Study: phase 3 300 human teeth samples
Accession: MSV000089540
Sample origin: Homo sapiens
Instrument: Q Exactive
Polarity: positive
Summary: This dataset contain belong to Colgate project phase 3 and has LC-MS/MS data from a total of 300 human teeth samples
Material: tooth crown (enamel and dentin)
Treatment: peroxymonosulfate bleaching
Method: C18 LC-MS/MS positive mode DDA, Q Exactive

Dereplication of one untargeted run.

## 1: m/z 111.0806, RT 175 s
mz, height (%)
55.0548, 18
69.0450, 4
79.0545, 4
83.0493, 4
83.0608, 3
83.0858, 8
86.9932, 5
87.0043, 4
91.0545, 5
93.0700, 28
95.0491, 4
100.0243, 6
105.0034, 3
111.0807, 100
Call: Composition C7H11O+; not identified further.
Assigned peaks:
  111.0807: precursor
  95.0491: C6H7O+ loss of CH4
  93.0700: C7H9+ loss of H2O
  83.0858: C6H11+ loss of CO
  83.0493: C5H7O+ loss of C2H4
  79.0545: C6H7+ loss of CH4O
  55.0548: C4H7+ loss of C3H4O

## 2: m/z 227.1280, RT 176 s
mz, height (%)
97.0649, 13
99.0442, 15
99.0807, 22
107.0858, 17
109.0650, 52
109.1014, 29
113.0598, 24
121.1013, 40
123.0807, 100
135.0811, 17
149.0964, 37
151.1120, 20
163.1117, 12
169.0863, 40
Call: Composition C12H19O4+; not identified further.
Assigned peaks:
  169.0863: C9H13O3+ loss of C3H6O
  163.1117: C11H15O+ loss of CH2O2 + H2O
  151.1120: C10H15O+ loss of C2H4O3
  149.0964: C10H13O+ loss of C2H6O3
  135.0811: C9H11O+ loss of C3H8O3
  121.1013: C9H13+
  113.0598: C6H9O2+
  109.1014: C8H13+
  109.0650: C7H9O+
  107.0858: C8H11+
  99.0807: C6H11O+
  99.0442: C5H7O2+
  97.0649: C6H9O+

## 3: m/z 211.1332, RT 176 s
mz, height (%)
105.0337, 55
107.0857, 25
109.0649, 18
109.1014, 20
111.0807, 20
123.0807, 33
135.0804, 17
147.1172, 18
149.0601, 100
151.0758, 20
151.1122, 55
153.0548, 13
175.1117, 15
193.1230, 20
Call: Composition C12H19O3+; not identified further.
Assigned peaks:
  193.1230: C12H17O2+ loss of H2O
  175.1117: C12H15O+ loss of 2 H2O
  153.0548: C8H9O3+ loss of C4H10
  151.1122: C10H15O+ loss of C2H4O2
  151.0758: C9H11O2+ loss of C3H8O
  149.0601: C9H9O2+ loss of C3H10O
  147.1172: C11H15+ loss of CH2O2 + H2O
  135.0804: C9H11O+ loss of C3H8O2
  111.0807: C7H11O+
  109.1014: C8H13+
  109.0649: C7H9O+
  107.0857: C8H11+
  105.0337: C7H5O+

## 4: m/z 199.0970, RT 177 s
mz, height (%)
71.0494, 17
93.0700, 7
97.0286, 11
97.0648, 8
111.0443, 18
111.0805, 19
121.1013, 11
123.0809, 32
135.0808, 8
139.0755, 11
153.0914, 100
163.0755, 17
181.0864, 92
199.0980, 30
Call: Composition C10H15O4+; not identified further.
Assigned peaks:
  199.0980: precursor
  181.0864: C10H13O3+ loss of H2O
  163.0755: C10H11O2+ loss of 2 H2O
  153.0914: C9H13O2+ loss of CH2O2
  139.0755: C8H11O2+ loss of C2H4O2
  135.0808: C9H11O+ loss of CH2O2 + H2O
  121.1013: C9H13+ loss of CH2O4
  111.0805: C7H11O+ loss of C3H4O3
  111.0443: C6H7O2+ loss of C4H8O2
  97.0648: C6H9O+
  97.0286: C5H5O2+
  93.0700: C7H9+
  71.0494: C4H7O+

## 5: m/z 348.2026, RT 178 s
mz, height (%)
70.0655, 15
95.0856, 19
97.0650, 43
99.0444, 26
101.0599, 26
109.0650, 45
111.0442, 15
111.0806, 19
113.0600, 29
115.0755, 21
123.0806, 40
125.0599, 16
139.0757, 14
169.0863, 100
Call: Ion C16H30NO7+, likely [M+NH4]+ of C16H26O7; structure open.
Assigned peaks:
  169.0863: C9H13O3+
  139.0757: C8H11O2+
  125.0599: C7H9O2+
  115.0755: C6H11O2+
  113.0600: C6H9O2+
  111.0806: C7H11O+
  111.0442: C6H7O2+
  109.0650: C7H9O+
  101.0599: C5H9O2+
  99.0444: C5H7O2+
  97.0650: C6H9O+
  95.0856: C7H11+
